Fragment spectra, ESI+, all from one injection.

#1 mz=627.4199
[70.0655, 4]
[129.1022, 40] <C6H13N2O+>
[147.1133, 7] <C6H15N2O2+>
[169.1343, 4] <C9H17N2O+>
[197.1287, 8] <C10H17N2O2+>
[198.1317, 3]
[213.1232, 15] <C10H17N2O3+>
[214.1266, 7]
[226.1554, 100] <C11H20N3O2+>
[227.1581, 14]
[228.1673, 5]
[246.1819, 25] <C11H24N3O3+>
[256.1674, 7]
[297.2271, 5]
[312.1924, 12]
[313.1967, 11] <C12H29N2O7+>
[325.2235, 32]
[326.2254, 7]
[346.2094, 7] <C14H28N5O5+>
[374.2755, 8] <C17H36N5O4+>
[382.2440, 4]
[453.3192, 7] <C22H41N6O4+ loss of C7H14N2O3>
[471.3297, 74] <C22H43N6O5+ loss of C7H12N2O2>
[472.3320, 21]
[481.3136, 19] <C23H41N6O5+ loss of C6H14N2O2>
[482.3144, 7]
[624.0346, 8]
[627.4195, 100] <precursor>
Identity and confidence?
Ion C29H55N8O7+, likely [M+H]+ of C29H54N8O7; structure open. Likely class: Polypeptides. tR 0.9 min.
Ranked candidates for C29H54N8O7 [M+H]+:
  CC(C)C(NC(=O)C(CCCCN)NC(=O)C1CCCN1C(=O)C(NC(=O)CN)C(C)C)C(=O)NC(CCCCN)C(=O)O (in silico) (0.19)
  something else (0.81)

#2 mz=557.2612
[70.0654, 2]
[114.0548, 2]
[115.0861, 1]
[116.0704, 50] <C5H10NO2+>
[117.0737, 3]
[136.0757, 54] <C8H10NO+>
[137.0789, 5]
[147.0447, 2]
[173.1288, 2]
[198.1238, 3]
[226.1185, 9] <C10H16N3O3+>
[243.1096, 2]
[244.0938, 2]
[261.1192, 2]
[262.1081, 5] <C14H16NO4+>
[279.1343, 100] <C14H19N2O4+>
[280.1371, 16]
[281.1402, 2]
[341.1452, 3]
[358.1728, 13] <C16H26N2O7+•>
[359.1769, 2]
What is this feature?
The ion is C28H37N4O8+. Likely class: Carboxylic acids and derivatives. tR 1.0 min.

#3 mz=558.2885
[70.0659, 7] <C4H8N+>
[86.0970, 2]
[115.0865, 12] <C5H11N2O+>
[133.0604, 3]
[157.0625, 1]
[173.1285, 15] <C8H17N2O2+>
[174.1323, 2]
[198.1237, 21] <C9H16N3O2+>
[199.1270, 3]
[201.1241, 5] <C9H17N2O3+>
[209.0920, 1]
[226.1185, 70] <C10H16N3O3+>
[227.0663, 6] <C9H11N2O5+>
[227.1219, 8]
[228.1217, 1]
[243.1089, 17] <C9H15N4O4+>
[244.0935, 19]
[245.0970, 2]
[261.1195, 19] <C9H17N4O5+>
[262.1232, 4]
[298.1779, 1]
[334.1726, 3]
[340.1624, 1]
[341.1460, 20] <C14H21N4O6+>
[342.1511, 3]
[358.1728, 100] <C14H24N5O6+>
[359.1759, 18]
[360.1760, 2]
What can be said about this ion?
Ion C23H40N7O9+, likely [M+H]+ of C23H39N7O9; structure open. Likely class: Polypeptides. tR 1.1 min.
Ranked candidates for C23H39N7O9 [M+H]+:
  CC(C)CC(NC(=O)C(N)CO)C(=O)N1CCCC1C(=O)NC(CCC(N)=O)C(=O)NC(CC(N)=O)C(=O)O (0.16)
  CCC(C)C(NC(=O)C(N)CO)C(=O)N1CCCC1C(=O)NC(CCC(N)=O)C(=O)NC(CC(N)=O)C(=O)O (in silico) (0.09)
  something else (0.75)

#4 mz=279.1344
[70.0657, 6] <C4H8N+ pyrrolinium (proline/pyrrolidine immonium)>
[91.0544, 18] <C7H7+ benzyl/tropylium>
[92.0576, 1]
[107.0490, 1]
[114.0550, 2] <C5H8NO2+ loss of C9H11NO2>
[116.0705, 25] <C5H10NO2+ loss of C9H9NO2>
[117.0732, 1]
[118.0654, 2] <C8H8N+ loss of C6H11NO4>
[119.0491, 19] <C8H7O+ loss of C6H12N2O3>
[120.0525, 2]
[136.0758, 100] <C8H10NO+ tyrosine immonium>
[137.0792, 8]
[147.0445, 2] <C9H7O2+ loss of C5H12N2O2>
Best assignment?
[M+H]+ of tyrosyl-proline (C14H18N2O4); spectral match. NC(Cc1ccc(O)cc1)C(=O)N1CCCC1C(=O)O No standard was run, so an isomer is possible. Class: Organic acids and derivatives / Carboxylic acids and derivatives. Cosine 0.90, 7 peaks. tR 0.9 min.

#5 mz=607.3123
[84.0810, 11] <C5H10N+>
[116.0705, 21] <C5H10NO2+>
[129.1022, 100] <C6H13N2O+>
[130.1046, 7]
[136.0758, 16] <C8H10NO+>
[150.0587, 19] <C5H12NO2S+>
[213.0879, 5]
[228.1713, 30] <C11H22N3O2+>
[231.0979, 9] <C9H15N2O5+>
[240.1352, 14] <C11H18N3O3+>
[251.1056, 10] <C9H19N2O4S+>
[258.1455, 6] <C11H20N3O4+>
[279.1343, 44] <C14H19N2O4+>
[280.1357, 6]
[286.1395, 23] <C12H20N3O5+>
[334.1741, 13]
[339.2032, 6] <C16H27N4O4+>
[344.1277, 5] <C14H22N3O5S+>
[357.2138, 33] <C16H29N4O5+>
[358.2167, 7]
[362.1379, 10] <C14H24N3O6S+>
[380.1493, 8] <C14H26N3O7S+>
[387.1870, 12] <C16H27N4O7+>
[458.2603, 9]
[508.2444, 20] <C20H38N5O8S+ loss of C5H9NO>
[509.2469, 5]
[589.3024, 6] <C25H45N6O8S+ loss of H2O>
[607.3125, 59] <precursor>
Which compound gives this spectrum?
Ion C25H47N6O9S+, likely [M+H]+ of C25H46N6O9S; structure open. Likely class: Carboxylic acids and derivatives. tR 1.0 min.
Ranked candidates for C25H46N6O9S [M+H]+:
  CSCCC(NC(=O)C(NC(=O)C(CCC(=O)O)NC(=O)C(CCCCN)NC(=O)C(N)C(C)C)C(C)O)C(=O)O (in silico) (0.16)
  something else (0.84)

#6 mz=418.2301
[84.0448, 10] <C4H6NO+>
[84.0809, 22] <C5H10N+>
[86.0965, 12] <C5H12N+>
[89.0713, 57] <C3H9N2O+>
[126.0555, 9] <C6H8NO2+>
[129.1013, 10]
[132.1025, 43] <C6H14NO2+>
[136.0755, 10] <C8H10NO+>
[138.0558, 16] <C7H8NO2+>
[147.1108, 9]
[155.0816, 29] <C7H11N2O2+>
[166.0498, 73] <C8H8NO3+>
[170.0923, 13] <C7H12N3O2+>
[171.0755, 13] <C5H9N5O2+•>
[172.1080, 30] <C7H14N3O2+>
[173.1285, 23] <C8H17N2O2+>
[183.0759, 88] <C8H11N2O3+>
[198.0880, 16] <C8H12N3O3+>
[199.0706, 9] <C8H11N2O4+>
[200.1038, 100] <C8H14N3O3+>
[201.1223, 16]
[205.0990, 12]
[219.1339, 44] <C9H19N2O4+ loss of C8H13N3O3>
[244.1669, 18]
[266.1496, 10] <C13H20N3O3+ loss of C4H12N2O4>
[287.1353, 11] <C11H19N4O5+ loss of C6H13NO2>
[312.1543, 17]
[329.1826, 20] <C14H25N4O5+ loss of C3H7NO2>
Annotation?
Ion C17H32N5O7+, likely [M+H]+ of C17H31N5O7; structure open. Likely class: Polypeptides. tR 1.2 min.
Ranked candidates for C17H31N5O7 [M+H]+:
  CC(C)CC(NC(=O)C(CO)NC(=O)C(CCC(N)=O)NC(=O)C(C)N)C(=O)O (in silico) (0.13)
  CCC(C)C(NC(=O)C(CO)NC(=O)C(CCC(N)=O)NC(=O)C(C)N)C(=O)O (in silico) (0.04)
  something else (0.83)

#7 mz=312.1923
[70.0656, 27] <C4H8N+>
[71.0695, 1]
[72.0810, 9] <C4H10N+>
[84.0812, 5]
[98.0604, 4]
[116.0707, 27] <C5H10NO2+ loss of C10H16N2O2>
[117.0746, 1]
[126.0554, 2]
[129.1023, 29]
[130.0869, 3]
[130.1044, 1]
[147.1133, 4]
[169.1340, 12] <C9H17N2O+ loss of C6H9NO3>
[183.1497, 1]
[197.1292, 5] <C10H17N2O2+ loss of C5H9NO2>
[213.1239, 100] <C10H17N2O3+ loss of C5H9NO>
[214.1267, 9]
[215.1290, 1]
[226.1552, 4]
[246.1813, 3]
Best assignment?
Tentative: Val-pro-pro (C15H25N3O4, [M+H]+), CC(C)C(N)C(=O)N1CCCC1C(=O)N1CCCC1C(=O)O, or a close isomer. Class: Polypeptides. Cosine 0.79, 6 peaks. tR 0.9 min.

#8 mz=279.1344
[70.0654, 5] <C4H8N+ pyrrolinium (proline/pyrrolidine immonium)>
[91.0541, 17] <C7H7+ benzyl/tropylium>
[92.0577, 1]
[107.0493, 1]
[114.0549, 2] <C5H8NO2+ loss of C9H11NO2>
[116.0706, 27] <C5H10NO2+ loss of C9H9NO2>
[117.0735, 1]
[118.0650, 2] <C8H8N+ loss of C6H11NO4>
[119.0490, 20] <C8H7O+ loss of C6H12N2O3>
[120.0525, 1]
[136.0758, 100] <C8H10NO+ tyrosine immonium>
[137.0789, 8]
[147.0442, 2] <C9H7O2+ loss of C5H12N2O2>
Which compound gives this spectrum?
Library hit: tyrosyl-proline; C14H18N2O4; [M+H]+; NC(Cc1ccc(O)cc1)C(=O)N1CCCC1C(=O)O. Class: Organic acids and derivatives > Carboxylic acids and derivatives. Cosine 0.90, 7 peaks. tR 0.9 min.

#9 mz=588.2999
[72.0810, 10] <C4H10N+>
[86.0965, 16] <C5H12N+>
[133.0610, 12] <C4H9N2O3+>
[185.1652, 69] <C10H21N2O+>
[186.1682, 8]
[199.0710, 9] <C8H11N2O4+>
[213.1237, 13] <C10H17N2O3+>
[213.1601, 64] <C11H21N2O2+>
[214.1632, 8]
[216.0986, 39]
[226.0824, 19] <C9H12N3O4+>
[227.0676, 19] <C10H7N6O+>
[228.1347, 21] <C10H18N3O3+>
[244.0931, 100] <C9H14N3O5+>
[245.0940, 11]
[262.1034, 16] <C9H16N3O6+>
[272.0874, 21] <C10H14N3O6+>
[312.1929, 7]
[327.2032, 37] <C15H27N4O4+>
[328.2053, 8]
[342.0915, 8]
[357.1776, 11] <C15H25N4O6+>
[358.1364, 9] <C13H20N5O7+>
[359.1214, 20]
[376.1467, 31] <C13H22N5O8+>
[456.2451, 19] <C20H34N5O7+ loss of C4H8N2O3>
[571.2722, 12] <C24H39N6O10+ loss of NH3>
[588.3007, 23] <precursor>
Annotation?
Ion C24H42N7O10+, likely [M+H]+ of C24H41N7O10; structure open. Likely class: Carboxylic acids and derivatives. tR 1.1 min.

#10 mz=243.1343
[70.0656, 19] <C4H8N+ loss of C7H11NO4>
[84.0448, 100] <C4H6NO+ loss of C7H13NO3>
[84.0826, 2]
[85.0484, 5]
[86.0967, 34] <C5H12N+ loss of C6H7NO4>
[87.0997, 1]
[110.0725, 4]
[113.0714, 2]
[116.0707, 91] <C5H10NO2+ loss of C6H9NO2>
[117.0748, 6]
[132.1030, 10]
[141.1036, 1]
[159.0785, 1]
[181.0977, 11] <C9H13N2O2+ loss of C2H6O2>
[197.1275, 3]
[209.0906, 5]
[225.1587, 2]
[227.1034, 25] <C10H15N2O4+ loss of CH4>
[228.1057, 2]
What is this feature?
The ion is C11H19N2O4+. Likely class: Carboxylic acids and derivatives. tR 0.9 min.

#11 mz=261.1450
[84.0447, 100] <C4H6NO+ loss of C7H15NO4>
[85.0295, 2]
[85.0483, 3]
[86.0966, 63] <C5H12N+ loss of C6H9NO5>
[87.1001, 3]
[102.0549, 31] <C4H8NO2+ loss of C7H13NO3>
[103.0580, 1]
[113.0705, 1]
[129.0663, 3]
[132.1019, 47] <C6H14NO2+ loss of C5H7NO3>
[133.1060, 2]
[141.0658, 3]
[152.1077, 3]
[197.1289, 32] <C10H17N2O2+ loss of CH2O2 + H2O>
[198.1330, 2]
[215.1406, 1]
[225.1252, 1]
[243.1332, 5] <C11H19N2O4+ loss of H2O>
Annotation?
The ion is C11H21N2O5+. Likely class: Carboxylic acids and derivatives. tR 0.9 min.

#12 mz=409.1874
[118.0649, 2]
[132.0809, 2]
[144.0805, 5] <C10H10N+>
[146.0600, 23] <C9H8NO+>
[147.0637, 2]
[159.0918, 6] <C10H11N2+>
[170.0599, 2]
[188.0708, 100] <C11H10NO2+>
[189.0741, 13]
[205.0974, 20] <C11H13N2O2+>
[206.1003, 2]
Identity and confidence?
The ion is C22H25N4O4+. Likely class: Indoles and derivatives. tR 1.2 min.
Ranked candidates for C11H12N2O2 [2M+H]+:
  Tryptophan, NC(Cc1c[nH]c2ccccc12)C(=O)O (0.30)
  something else (0.70)

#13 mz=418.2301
[84.0447, 19] <C4H6NO+>
[86.0952, 17]
[89.0703, 74] <C3H9N2O+>
[101.0703, 11] <C4H9N2O+>
[110.0611, 11]
[132.1020, 55] <C6H14NO2+>
[138.0562, 11]
[155.0818, 54] <C7H11N2O2+>
[166.0504, 79] <C8H8NO3+>
[170.0925, 10] <C7H12N3O2+>
[171.0790, 14] <C10H9N3+•>
[172.1095, 23]
[173.1284, 26] <C8H17N2O2+>
[183.0766, 97] <C8H11N2O3+>
[184.0813, 11]
[188.0719, 21]
[198.0888, 16] <C10H14O4+•>
[200.1035, 100] <C8H14N3O3+>
[201.1066, 11]
[201.1248, 16]
[219.1340, 57] <C9H19N2O4+ loss of C8H13N3O3>
[252.0986, 11] <C13H16O5+•>
[266.1495, 15] <C13H20N3O3+ loss of C4H12N2O4>
[269.1227, 10]
[287.1337, 16]
[311.1733, 10]
[312.1608, 10]
[329.1812, 25] <C14H25N4O5+ loss of C3H7NO2>
Which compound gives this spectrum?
Ion C17H32N5O7+, likely [M+H]+ of C17H31N5O7; structure open. Likely class: Polypeptides. tR 1.3 min.
Ranked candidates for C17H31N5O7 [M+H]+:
  CC(C)CC(NC(=O)C(CO)NC(=O)C(CCC(N)=O)NC(=O)C(C)N)C(=O)O (in silico) (0.13)
  CCC(C)C(NC(=O)C(CO)NC(=O)C(CCC(N)=O)NC(=O)C(C)N)C(=O)O (in silico) (0.04)
  something else (0.83)

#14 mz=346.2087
[70.0661, 4] <C4H8N+>
[72.0812, 12] <C4H10N+>
[110.0709, 2]
[112.0872, 5] <C5H10N3+>
[114.1023, 3] <C5H12N3+>
[115.0869, 5] <C5H11N2O+>
[116.0708, 16] <C5H10NO2+>
[120.0784, 2]
[126.0556, 1] <C6H8NO2+>
[130.0976, 8] <C5H12N3O+>
[140.0712, 1]
[142.0970, 2]
[144.0597, 2]
[144.1018, 100] <C7H14NO2+>
[145.1060, 9]
[158.0930, 27] <C6H12N3O2+ loss of C8H16N2O3>
[159.0952, 2]
[171.1147, 1]
[172.0966, 7]
[175.1186, 40] <C6H15N4O2+ loss of C8H13NO3>
[176.1209, 4]
[185.1034, 2] <C7H13N4O2+ loss of C7H15NO3>
[186.1119, 2]
[231.1166, 1]
[247.1090, 2]
[257.1604, 2]
[284.1724, 2]
[346.2101, 48] <precursor>
What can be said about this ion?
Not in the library, but it fragments like isoleucylarginine (CCC(C)C(N)C(=O)NC(CCCN=C(N)N)C(=O)O) offset by +58.0055 = +C2H2O2. (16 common, 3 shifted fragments) Likely C14H27N5O5, observed as [M+H]+. The formula is firmer than the structure. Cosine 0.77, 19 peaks. tR 0.9 min.

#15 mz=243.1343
[70.0649, 12] <C4H8N+ loss of C7H11NO4>
[71.0686, 4]
[84.0445, 100] <C4H6NO+ loss of C7H13NO3>
[85.0482, 3]
[86.0964, 41] <C5H12N+ loss of C6H7NO4>
[110.0700, 8]
[113.0709, 5] <C5H9N2O+ loss of C6H10O3>
[116.0706, 73] <C5H10NO2+ loss of C6H9NO2>
[117.0737, 5]
[129.1028, 2]
[132.1015, 12] <C6H14NO2+ loss of C5H5NO2>
[140.0004, 2]
[141.0984, 3]
[181.0970, 12] <C9H13N2O2+ loss of C2H6O2>
[197.1268, 3]
[209.0916, 3]
[227.1038, 19]
[228.1015, 3]
Best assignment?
The ion is C11H19N2O4+. Likely class: Carboxylic acids and derivatives. tR 0.9 min.

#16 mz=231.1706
[70.0656, 9] <C4H8N+ loss of C7H15NO3>
[72.0808, 100] <C4H10N+ loss of C7H13NO3>
[84.0817, 12] <C5H10N+ loss of C6H13NO3>
[85.0281, 5] <C4H5O2+ loss of C7H18N2O>
[86.0973, 42] <C5H12N+ loss of C6H11NO3>
[116.0706, 44] <C5H10NO2+ loss of C6H13NO>
[129.1020, 7] <C6H13N2O+ loss of C5H10O2>
[132.0997, 8]
Best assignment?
Ion C11H23N2O3+, likely [M+H]+ of C11H22N2O3; structure open. Likely class: Carboxylic acids and derivatives. tR 1.2 min.

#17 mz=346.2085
[70.0663, 4]
[72.0809, 10] <C4H10N+>
[110.0703, 2]
[112.0857, 5]
[114.1031, 2] <C5H12N3+>
[115.0865, 4] <C5H11N2O+>
[116.0703, 16] <C5H10NO2+>
[117.0741, 2]
[120.0835, 1]
[129.1003, 1]
[130.0972, 7] <C5H12N3O+>
[133.0965, 4] <C5H13N2O2+>
[142.0966, 2]
[143.0834, 1]
[144.1019, 100] <C7H14NO2+>
[145.1048, 7]
[158.0928, 22] <C6H12N3O2+ loss of C8H16N2O3>
[172.0962, 8]
[175.1187, 39] <C6H15N4O2+ loss of C8H13NO3>
[176.1210, 3]
[186.1148, 2]
[239.1500, 2]
[247.1131, 1]
[257.1630, 2]
[274.1878, 2]
[284.1745, 2]
[304.1862, 1]
[346.2096, 48] <precursor>
Best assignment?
Level 3: related to the [M+H]+ ion of isoleucylarginine, CCC(C)C(N)C(=O)NC(CCCN=C(N)N)C(=O)O, with +C2H2O2 (+58.0055 Da). (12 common, 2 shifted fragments) So [M+H]+ of C14H27N5O5. The formula is firmer than the structure. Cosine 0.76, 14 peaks. tR 1.0 min.

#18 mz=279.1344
[70.0655, 6] <C4H8N+ pyrrolinium (proline/pyrrolidine immonium)>
[91.0543, 17] <C7H7+ benzyl/tropylium>
[92.0574, 1]
[107.0489, 1]
[114.0547, 2] <C5H8NO2+ loss of C9H11NO2>
[116.0706, 27] <C5H10NO2+ loss of C9H9NO2>
[117.0740, 1]
[118.0652, 2] <C8H8N+ loss of C6H11NO4>
[119.0491, 19] <C8H7O+ loss of C6H12N2O3>
[120.0527, 2]
[136.0758, 100] <C8H10NO+ tyrosine immonium>
[137.0792, 8]
[147.0440, 1] <C9H7O2+ loss of C5H12N2O2>
Annotation?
[M+H]+, C14H18N2O4, NC(Cc1ccc(O)cc1)C(=O)N1CCCC1C(=O)O, tyrosyl-proline [level 2]. (Organic acids and derivatives / Carboxylic acids and derivatives). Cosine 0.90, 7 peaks. tR 1.0 min.

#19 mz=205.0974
[91.0542, 6] <C7H7+ loss of C4H6N2O2>
[115.0539, 15] <C9H7+ loss of C2H6N2O2>
[116.0581, 3]
[117.0583, 11] <C8H7N+•>
[118.0650, 88] <C8H8N+ loss of C3H5NO2>
[119.0681, 5]
[128.0504, 1]
[130.0650, 15] <C9H8N+ indolylmethyl (quinolinium)>
[131.0705, 2]
[132.0808, 29] <C9H10N+ loss of C2H3NO2>
[133.0838, 2]
[142.0652, 21] <C10H8N+ loss of CH5NO2>
[143.0728, 43] <C10H9N+•>
[144.0483, 1]
[144.0805, 44] <C10H10N+ loss of CH3NO2>
[145.0844, 4]
[146.0601, 100] <C9H8NO+ loss of C2H5NO>
[147.0635, 7]
[155.0606, 4]
[159.0918, 17] <C10H11N2+ tryptophan immonium>
[160.0768, 3]
[170.0603, 16] <C11H8NO+ loss of H2O + NH3>
[171.0641, 2]
[188.0706, 17] <C11H10NO2+ loss of NH3>
[189.0744, 2]
What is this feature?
Tryptophan, C11H12N2O2, [M+H]+, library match (level 2). SMILES O=C(O)C(N)Cc1c[nH]c2ccccc12. Belongs to Indoles and derivatives. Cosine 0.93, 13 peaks. tR 1.2 min.

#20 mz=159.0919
[89.0383, 4] <C7H5+ loss of C3H6N2>
[103.0532, 6]
[105.0708, 5] <C8H9+ loss of C2H2N2>
[115.0544, 75] <C9H7+ loss of CH4N2>
[116.0507, 16]
[117.0575, 98] <C8H7N+•>
[118.0615, 18]
[130.0649, 100] <C9H8N+ loss of CH3N>
[131.0712, 14]
[132.0468, 4]
[132.0810, 85] <C9H10N+ loss of HCN>
[133.0810, 7]
[140.0507, 8]
[141.0588, 5]
[142.0655, 46] <C10H8N+ loss of NH3>
[143.0707, 10]
[144.0766, 3]
[157.0791, 5]
[159.0930, 21] <precursor>
Identity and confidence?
The ion is C10H11N2+. Likely class: Indoles and derivatives. Possibly formed in the source. tR 1.2 min.

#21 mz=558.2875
[70.0654, 11] <C4H8N+>
[86.0960, 6] <C5H12N+>
[115.0860, 10] <C5H11N2O+>
[116.0694, 15]
[146.0584, 10]
[157.0565, 4]
[173.1292, 13] <C8H17N2O2+>
[188.0708, 93] <C11H10NO2+>
[189.0725, 9]
[198.1227, 25] <C7H14N6O+•>
[199.1267, 4]
[201.1222, 4]
[205.0975, 32] <C11H13N2O2+>
[206.1004, 4]
[213.0888, 4]
[226.1181, 73] <C10H16N3O3+>
[227.0671, 9]
[227.1212, 8]
[243.1108, 17]
[244.0954, 12] <C12H12N4O2+•>
[261.1202, 16] <C9H17N4O5+>
[262.1289, 5] <C11H20NO6+>
[324.1255, 5] <C8H18N7O7+>
[334.1722, 5] <C12H24N5O6+>
[341.1469, 25]
[358.1728, 100] <C14H24N5O6+>
[359.1732, 16]
[469.1202, 5]
Annotation?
Ion C23H40N7O9+, likely [M+H]+ of C23H39N7O9; structure open. Likely class: Polypeptides. tR 1.4 min.
Ranked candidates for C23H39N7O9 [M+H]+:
  CC(C)CC(NC(=O)C(N)CO)C(=O)N1CCCC1C(=O)NC(CCC(N)=O)C(=O)NC(CC(N)=O)C(=O)O (0.16)
  CCC(C)C(NC(=O)C(N)CO)C(=O)N1CCCC1C(=O)NC(CCC(N)=O)C(=O)NC(CC(N)=O)C(=O)O (in silico) (0.09)
  something else (0.75)

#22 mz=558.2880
[70.0652, 9] <C4H8N+>
[86.0950, 3]
[101.0715, 4]
[115.0869, 12] <C5H11N2O+>
[116.0704, 16] <C5H10NO2+>
[144.0800, 4]
[146.0605, 12] <C9H8NO+>
[159.0920, 8] <C10H11N2+>
[173.1281, 16] <C8H17N2O2+>
[188.0707, 98] <C11H10NO2+>
[189.0730, 9]
[198.1230, 21] <C9H16N3O2+>
[201.1229, 4] <C9H17N2O3+>
[205.0970, 32] <C11H13N2O2+>
[206.1022, 3]
[213.0876, 3]
[226.0792, 3]
[226.1189, 67] <C10H16N3O3+>
[227.0654, 8]
[227.1214, 9]
[231.1710, 5] <C11H23N2O3+>
[243.1097, 16] <C9H15N4O4+>
[244.0939, 15] <C10H10N7O+>
[261.1198, 18] <C9H17N4O5+>
[341.1444, 20]
[342.1459, 4]
[358.1723, 100] <C14H24N5O6+>
[359.1738, 12]
Best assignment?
Ion C23H40N7O9+, likely [M+H]+ of C23H39N7O9; structure open. Likely class: Polypeptides. tR 1.3 min.
Ranked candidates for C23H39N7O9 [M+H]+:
  CC(C)CC(NC(=O)C(N)CO)C(=O)N1CCCC1C(=O)NC(CCC(N)=O)C(=O)NC(CC(N)=O)C(=O)O (0.16)
  CCC(C)C(NC(=O)C(N)CO)C(=O)N1CCCC1C(=O)NC(CCC(N)=O)C(=O)NC(CC(N)=O)C(=O)O (in silico) (0.09)
  something else (0.75)

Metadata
Source given for the study: food metagenome
Instrument: maXis
Preparation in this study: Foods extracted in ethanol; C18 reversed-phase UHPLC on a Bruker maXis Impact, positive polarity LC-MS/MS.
This injection: material: food; method: C18 RP-UHPLC, positive mode, maXis Impact; dose: 1x dilution; extract: ethanol
Data set: FOOD Project - Plate 1
